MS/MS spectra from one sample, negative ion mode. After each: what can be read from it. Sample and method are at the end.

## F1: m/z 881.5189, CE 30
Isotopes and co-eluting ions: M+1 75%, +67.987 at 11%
strong (>30%): 78.9589 [O3P-] 241.0117 [C6H10O8P-] 255.2330 [C16H31O2-] 881.5177 [C47H78O13P- (precursor)]
medium (5-30%): 152.9957 [C3H6O5P-] 223.0014 [C6H8O7P-] 283.2429 [C21H31-] 327.2319 [C22H31O2-] 391.2254 [C19H36O6P-] 553.2789 [C25H46O11P-]
[M-H]- of PI 16:0_22:6, C47H79O13P (rule-based lipid annotation). Retention time: 13.7 min.

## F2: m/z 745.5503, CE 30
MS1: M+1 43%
strong (>30%): 78.9590 [O3P-] 168.0430 [C4H11NO4P-] 685.5300 [C38H74N2O6P- loss of C2H4O2]
weak (<5%): 122.9855 156.0033 401.4891 610.3723 670.2928 740.0251
Lipid: SM 34:2;O2 (C39H77N2O6P, [M+HCOO]-). Retention time: 14.6 min.

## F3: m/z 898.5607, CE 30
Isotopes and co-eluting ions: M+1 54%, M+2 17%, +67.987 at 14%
strong (>30%): 303.2330 [C20H31O2-]
medium (5-30%): 224.0696 [C7H15NO5P-] 259.2445 283.2426 [C21H31-] 327.2337 [C22H31O2-] 838.5398 [C49H77NO8P- loss of C2H4O2]
weak (<5%): 59.0134 78.9588 168.0434 552.3051
Fragments are those of a phosphatidylcholine. Mass fits PC 20:4_22:6, C50H80NO8P, as [M+HCOO]-. Retention time: 13.7 min.

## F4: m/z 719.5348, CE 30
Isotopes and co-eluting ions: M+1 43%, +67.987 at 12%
strong (>30%): 78.9590 [O3P-] 168.0428 [C4H11NO4P-] 659.5126 [C36H72N2O6P- loss of C2H4O2]
weak (<5%): 133.1546 427.8489 613.2696
sphingomyelin; SM 32:1;O2; C37H75N2O6P; [M+HCOO]-. Retention time: 13.9 min.

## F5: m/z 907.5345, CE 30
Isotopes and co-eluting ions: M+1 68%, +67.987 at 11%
strong (>30%): 279.2335 [C18H31O2-] 281.2485 [C18H33O2-]
medium (5-30%): 78.9589 [O3P-] 152.9959 [C3H6O5P-] 241.0116 [C6H10O8P-] 327.2339 [C22H31O2-] 537.4275 [C29H62O6P-] 712.0222 771.5163 [C42H76O10P-] 907.5283 [C49H80O13P- (precursor)]
Level 3: PI 18:1_22:6 | C49H81O13P | [M-H]-. Chain lengths come from the fragments; sn-positions and double-bond positions are open. Retention time: 14.0 min.

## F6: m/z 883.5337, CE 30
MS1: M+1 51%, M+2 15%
strong (>30%): 78.9590 [O3P-] 152.9957 [C3H6O5P-] 241.0120 [C6H10O8P-] 281.2484 [C18H33O2-] 303.2328 [C20H31O2-] 883.5359 [C47H80O13P- (precursor)]
medium (5-30%): 96.9696 [H2O4P-] 223.0013 [C6H8O7P-] 417.2401 [C21H38O6P-] 579.2930 [C27H48O11P-]
phosphatidylinositol; PI 18:1_20:4; C47H81O13P; [M-H]-. Retention time: 15.0 min.

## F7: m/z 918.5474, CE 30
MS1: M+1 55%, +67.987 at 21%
strong (>30%): 112.9856 [C2H2NaO4-]
The ion is C48H82NNaO12P-. Another ion of the same compound would help confirm this. Retention time: 14.9 min.

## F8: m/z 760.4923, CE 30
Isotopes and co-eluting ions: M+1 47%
strong (>30%): 253.2172 [C16H29O2-] 327.2332 [C22H31O2-]
medium (5-30%): 78.9589 [O3P-] 140.0119 [C2H7NO4P-] 196.0380 [C5H11NO5P-] 283.2435 [C21H31-] 450.2645 [C28H36NO4-] 760.4907 [C43H71NO8P- (precursor)]
weak (<5%): 59.0135 [C2H3O2-] 529.5248
[M-H]- of PE 16:1_22:6, C43H72NO8P (rule-based lipid annotation). Retention time: 14.6 min.

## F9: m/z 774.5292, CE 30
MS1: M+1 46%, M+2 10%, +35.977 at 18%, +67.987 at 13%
strong (>30%): 227.2016 [C14H27O2-] 279.2330 [C18H31O2-]
medium (5-30%): 714.5096 [C39H73NO8P- loss of C2H4O2]
weak (<5%): 253.2171 [C16H29O2-] 279.2641
[M+HCOO]- of PC 14:0_18:2, C40H76NO8P (rule-based lipid annotation). Chain lengths come from the fragments; sn-positions and double-bond positions are open. Retention time: 14.6 min.

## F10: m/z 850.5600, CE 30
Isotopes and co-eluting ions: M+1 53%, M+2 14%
strong (>30%): 279.2329 [C18H31O2-] 303.2330 [C20H31O2-]
medium (5-30%): 168.0426 [C4H11NO4P-] 259.2432 [C19H31-] 504.3120 790.5408 [C45H77NO8P- loss of C2H4O2]
weak (<5%): 59.0135 78.9590 224.0693
Fragments are those of a phosphatidylcholine. Mass fits PC 18:2_20:4, C46H80NO8P, as [M+HCOO]-. Double-bond positions are not determined. Retention time: 14.9 min.

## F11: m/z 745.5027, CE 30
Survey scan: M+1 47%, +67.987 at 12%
strong (>30%): 255.2330 [C16H31O2-] 279.2328 [C18H31O2-]
medium (5-30%): 152.9956 [C3H6O5P-] 253.2178 [C16H29O2-] 281.2489 [C18H33O2-] 690.6682 745.4979 [C40H74O10P- (precursor)]
weak (<5%): 123.9000 640.0728
Fragments are those of a phosphatidylglycerol (or its isomer BMP). Mass fits PG 16:0_18:2, C40H75O10P, as [M-H]-. Retention time: 13.8 min.

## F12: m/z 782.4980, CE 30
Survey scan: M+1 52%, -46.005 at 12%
strong (>30%): 152.9959 [C3H6O5P-] 255.2329 [C16H31O2-]
medium (5-30%): 78.9590 [O3P-] 303.2345 391.2254 [C19H36O6P-] 695.4647 [C39H68O8P- loss of C3H5NO2]
weak (<5%): 283.2603 409.2368 637.1661
[M-H]- of PS 16:0_20:4, C42H74NO10P (rule-based lipid annotation). Chain lengths come from the fragments; sn-positions and double-bond positions are open. Retention time: 14.8 min.

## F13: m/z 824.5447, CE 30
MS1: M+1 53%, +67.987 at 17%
strong (>30%): 277.2172 [C18H29O2-] 279.2328 [C18H31O2-]
medium (5-30%): 764.5255 [C43H75NO8P- loss of C2H4O2]
weak (<5%): 168.0434 280.2366 549.8288
PC 18:2_18:3, C44H78NO8P, [M+HCOO]-; phosphatidylcholine by its class-specific fragments. Retention time: 13.6 min.

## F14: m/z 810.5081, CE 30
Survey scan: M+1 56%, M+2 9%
strong (>30%): 303.2334 [C20H31O2-] 327.2326 [C22H31O2-]
medium (5-30%): 78.9589 [O3P-] 140.0115 [C2H7NO4P-] 259.2436 [C19H31-] 283.2434 [C21H31-]
weak (<5%): 196.0380 [C5H11NO5P-] 302.3142 500.2867 687.1804
Fragments are those of a phosphatidylethanolamine. Mass fits PE 20:4_22:6, C47H74NO8P, as [M-H]-. Retention time: 14.5 min.

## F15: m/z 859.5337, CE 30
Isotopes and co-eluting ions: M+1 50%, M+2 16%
strong (>30%): 241.0119 [C6H10O8P-] 279.2329 [C18H31O2-] 281.2486 [C18H33O2-] 859.5352 [C45H80O13P- (precursor)]
medium (5-30%): 78.9590 [O3P-] 96.9695 [H2O4P-] 152.9958 [C3H6O5P-] 223.0013 [C6H8O7P-] 417.2417 [C21H38O6P-] 579.2953 [C27H48O11P-]
[M-H]- of PI 18:1_18:2, C45H81O13P (rule-based lipid annotation). Chain lengths come from the fragments; sn-positions and double-bond positions are open. Retention time: 14.9 min.

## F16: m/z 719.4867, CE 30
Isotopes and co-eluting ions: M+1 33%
strong (>30%): 227.2016 [C14H27O2-] 281.2479 [C18H33O2-] 719.4865 [C38H72O10P- (precursor)]
medium (5-30%): 56.9598 57.0624 190.8525 246.9480 309.7971
C38H72O10P-; most likely C38H73O10P as [M-H]-. No structure assigned. Class: Glycerophospholipids. Retention time: 14.8 min.

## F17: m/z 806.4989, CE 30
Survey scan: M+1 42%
strong (>30%): 152.9962 [C3H6O5P-] 279.2331 [C18H31O2-] 303.2335 [C20H31O2-] 719.4588
medium (5-30%): 78.9590 [O3P-] 112.9074 299.9806 415.2239 439.2227
C44H73NO10P-; most likely C44H74NO10P as [M-H]-. No structure assigned. Retention time: 13.0 min.

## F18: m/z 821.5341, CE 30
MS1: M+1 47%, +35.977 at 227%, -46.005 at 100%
strong (>30%): 281.2487 [C18H33O2-] 329.2482 [C22H33O2-]
medium (5-30%): 821.5315 [C46H78O10P- (precursor)]
weak (<5%): 152.9959 [C3H6O5P-] 259.2762 285.2605 698.0805 807.0591
phosphatidylglycerol (or its isomer BMP); PG 18:1_22:5; C46H79O10P; [M-H]-. Retention time: 14.6 min.

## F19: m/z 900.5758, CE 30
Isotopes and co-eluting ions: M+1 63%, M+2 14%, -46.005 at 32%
strong (>30%): 305.2485 [C20H33O2-] 327.2329 [C22H31O2-]
medium (5-30%): 59.0134 [C2H3O2-] 92.1082 198.7882 567.9436 741.7925 840.5475
The ion is C51H83NO10P-. Class: Glycerophospholipids. Retention time: 14.8 min.

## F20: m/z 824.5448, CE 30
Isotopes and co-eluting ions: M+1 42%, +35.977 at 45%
strong (>30%): 253.2172 [C16H29O2-] 303.2328 [C20H31O2-] 764.5223 [C43H75NO8P- loss of C2H4O2]
medium (5-30%): 168.0428 [C4H11NO4P-] 259.2419 279.2343 478.2950 [C23H45NO7P-]
weak (<5%): 178.2129 288.9073 433.4844
Head-group and chain ions give phosphatidylcholine: PC 16:1_20:4, C44H78NO8P, [M+HCOO]-. Chain lengths come from the fragments; sn-positions and double-bond positions are open. Retention time: 14.5 min.

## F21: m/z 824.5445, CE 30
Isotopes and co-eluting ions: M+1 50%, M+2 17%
strong (>30%): 255.2330 [C16H31O2-] 301.2175 [C20H29O2-] 764.5270
medium (5-30%): 168.0426 [C4H11NO4P-] 253.2188 257.2272 [C19H29-] 303.2338 [C20H31O2-]
weak (<5%): 224.0703 [C7H15NO5P-] 407.7770 480.3113
PC 16:0_20:5, C44H78NO8P, [M+HCOO]-; phosphatidylcholine by its class-specific fragments. Retention time: 15.0 min.

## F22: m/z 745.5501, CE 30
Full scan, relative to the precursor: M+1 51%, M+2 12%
strong (>30%): 78.9590 [O3P-] 168.0431 [C4H11NO4P-] 685.5294 [C38H74N2O6P- loss of C2H4O2]
weak (<5%): 255.2325 279.2330 [C18H31O2-] 686.5305
Level 3: SM 34:2;O2 | C39H77N2O6P | [M+HCOO]-. Retention time: 14.2 min.

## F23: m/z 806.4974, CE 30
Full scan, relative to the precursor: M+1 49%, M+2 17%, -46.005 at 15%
strong (>30%): 152.9957 [C3H6O5P-] 255.2331 [C16H31O2-]
medium (5-30%): 78.9589 [O3P-] 327.2333 [C22H31O2-] 391.2260 [C19H36O6P-] 409.2353 [C19H38O7P-] 719.4635 [C41H68O8P- loss of C3H5NO2]
Lipid: PS 16:0_22:6 (C44H74NO10P, [M-H]-). Retention time: 14.1 min.

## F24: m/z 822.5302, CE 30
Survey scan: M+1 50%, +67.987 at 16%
strong (>30%): 227.2017 [C14H27O2-] 279.2331 [C18H31O2-] 327.2325 [C22H31O2-] 762.5047
medium (5-30%): 280.2363 283.2432 [C21H31-] 462.4957 468.8845 530.9015 641.5517 [C42H73O4-]
Lipid: PC 14:0_22:6 (C44H76NO8P, [M+HCOO]-). Retention time: 13.6 min.

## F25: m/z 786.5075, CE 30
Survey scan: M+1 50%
strong (>30%): 279.2329 [C18H31O2-] 327.2334 [C22H31O2-]
medium (5-30%): 78.9589 [O3P-] 140.0118 [C2H7NO4P-] 196.0379 [C5H11NO5P-] 283.2430 [C21H31-] 476.2783 [C23H43NO7P-] 786.5082 [C45H73NO8P- (precursor)]
weak (<5%): 59.0134 [C2H3O2-] 229.1958 [C17H25-]
PE 18:2_22:6, C45H74NO8P, [M-H]-; phosphatidylethanolamine by its class-specific fragments. Retention time: 15.0 min.

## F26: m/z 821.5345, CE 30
strong (>30%): 281.2491 [C18H33O2-] 329.2476 [C22H33O2-]
medium (5-30%): 178.8790 215.2224 234.1604 250.1909
C46H78O10P-; most likely C46H79O10P as [M-H]-. No structure assigned. Class: Glycerophospholipids. Retention time: 13.8 min.

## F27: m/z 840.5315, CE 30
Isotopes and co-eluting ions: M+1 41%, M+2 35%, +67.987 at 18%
strong (>30%): 279.2329 [C18H31O2-] 303.2330 [C20H31O2-]
medium (5-30%): 259.2437 [C19H31-] 790.5418
weak (<5%): 74.0299 168.0437 224.0700 230.2776 364.3781 743.9193
[M+Cl]- of PC 38:6, C46H80NO8P. Retention time: 14.9 min.

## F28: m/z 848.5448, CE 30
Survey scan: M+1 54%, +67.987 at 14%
strong (>30%): 253.2173 [C16H29O2-] 327.2323 [C22H31O2-] 788.5196
medium (5-30%): 78.9588 [O3P-] 224.0704 283.2430 [C21H31-] 448.1707 478.2919
weak (<5%): 105.0062 125.0457 [C3H9O5-]
[M+HCOO]- of PC 16:1_22:6, C46H78NO8P (rule-based lipid annotation). Retention time: 14.0 min.

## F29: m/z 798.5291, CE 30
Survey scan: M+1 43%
strong (>30%): 227.2012 [C14H27O2-] 303.2338 [C20H31O2-]
medium (5-30%): 279.2325 [C18H31O2-] 280.2359 307.2630 308.2682 631.7380 671.4739 738.5078 [C41H73NO8P- loss of C2H4O2] 739.1008
Lipid: PC 14:0_20:4 (C42H76NO8P, [M+HCOO]-). Retention time: 14.2 min.

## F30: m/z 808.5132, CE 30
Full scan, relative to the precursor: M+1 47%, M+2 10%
strong (>30%): 152.9959 [C3H6O5P-] 281.2486 [C18H33O2-]
medium (5-30%): 78.9591 [O3P-] 255.2334 [C16H31O2-] 303.2328 [C20H31O2-] 417.2414 [C21H38O6P-] 435.2530 721.4824 [C41H70O8P- loss of C3H5NO2]
weak (<5%): 96.9696 808.5078 [C44H75NO10P- (precursor)]
Lipid: PS 18:1_20:4 (C44H76NO10P, [M-H]-). Retention time: 14.9 min.

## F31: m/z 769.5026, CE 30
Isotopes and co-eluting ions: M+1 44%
strong (>30%): 279.2329 [C18H31O2-]
medium (5-30%): 152.9955 [C3H6O5P-] 769.5020 [C42H74O10P- (precursor)]
weak (<5%): 78.9590
phosphatidylglycerol (or its isomer BMP); PG 18:2_18:2; C42H75O10P; [M-H]-. Retention time: 13.8 min.

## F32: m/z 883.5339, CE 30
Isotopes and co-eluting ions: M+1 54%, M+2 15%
strong (>30%): 152.9958 [C3H6O5P-] 241.0118 [C6H10O8P-] 281.2486 [C18H33O2-] 303.2332 [C20H31O2-] 883.5350 [C47H80O13P- (precursor)]
medium (5-30%): 78.9590 [O3P-] 223.0005 [C6H8O7P-] 255.2330 [C16H31O2-] 417.2398 [C21H38O6P-] 579.2908
Level 3: PI 18:1_20:4 | C47H81O13P | [M-H]-. Retention time: 14.5 min.

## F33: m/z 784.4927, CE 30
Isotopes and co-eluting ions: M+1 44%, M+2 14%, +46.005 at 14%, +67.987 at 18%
strong (>30%): 277.2177 [C18H29O2-] 327.2337 [C22H31O2-]
medium (5-30%): 106.8936 140.0122 [C2H7NO4P-] 204.2013 217.1109 [C13H15NO2-•] 376.0735 [C21H15NO4P-] 784.5027
Lipid: PE 18:3_22:6 (C45H72NO8P, [M-H]-). Retention time: 13.3 min.

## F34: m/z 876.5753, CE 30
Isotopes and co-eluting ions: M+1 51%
strong (>30%): 279.2330 [C18H31O2-] 329.2487 [C22H33O2-]
medium (5-30%): 78.9588 [O3P-] 168.0434 [C4H11NO4P-] 224.0690 [C7H15NO5P-] 285.2588 [C21H33-] 504.3052 816.5544 [C47H79NO8P- loss of C2H4O2]
weak (<5%): 279.2639 330.2521
[M+HCOO]- of PC 18:2_22:5, C48H82NO8P (rule-based lipid annotation). Chain lengths come from the fragments; sn-positions and double-bond positions are open. Retention time: 15.0 min.

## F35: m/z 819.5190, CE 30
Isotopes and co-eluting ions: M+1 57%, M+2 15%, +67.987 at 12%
strong (>30%): 281.2488 [C18H33O2-]
medium (5-30%): 279.2325 [C18H31O2-] 283.2422 [C21H31-] 327.2323 [C22H31O2-] 819.5176 [C46H76O10P- (precursor)]
weak (<5%): 152.9955 [C3H6O5P-] 329.2471 781.1793
Level 3: PG 18:1_22:6 | C46H77O10P | [M-H]-. Retention time: 13.0 min.

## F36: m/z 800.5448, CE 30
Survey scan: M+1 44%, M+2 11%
strong (>30%): 253.2174 [C16H29O2-] 279.2330 [C18H31O2-]
medium (5-30%): 740.5245 [C41H75NO8P- loss of C2H4O2]
weak (<5%): 168.0437 224.0694 478.2958
Level 3: PC 16:1_18:2 | C42H78NO8P | [M+HCOO]-. Chain lengths come from the fragments; sn-positions and double-bond positions are open. Retention time: 15.0 min.

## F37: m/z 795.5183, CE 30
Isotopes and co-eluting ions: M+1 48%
strong (>30%): 281.2485 [C18H33O2-] 303.2331 [C20H31O2-]
medium (5-30%): 259.2439 [C19H31-] 795.5189 [C44H76O10P- (precursor)]
weak (<5%): 105.9655 319.9152 386.0280
Tentative composition C44H76O10P-. Retention time: 13.6 min.

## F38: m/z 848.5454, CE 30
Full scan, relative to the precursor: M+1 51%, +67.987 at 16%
strong (>30%): 277.2180 [C18H29O2-] 279.2327 [C18H31O2-] 301.2168 [C20H29O2-] 303.2337 [C20H31O2-] 788.5242 [C45H75NO8P- loss of C2H4O2]
medium (5-30%): 384.8738 403.8867 475.4566 504.3141 578.9442
PC 38:7, C46H78NO8P, [M+HCOO]-; phosphatidylcholine by its class-specific fragments. Retention time: 13.3 min.

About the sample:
Acquired on: Thermo Q Exactive Orbitrap
Method: negative mode
Run type: pooled QC
This injection: sample source: Heart; material: Heart; genotype: CHCHD10 S55L Het
Project: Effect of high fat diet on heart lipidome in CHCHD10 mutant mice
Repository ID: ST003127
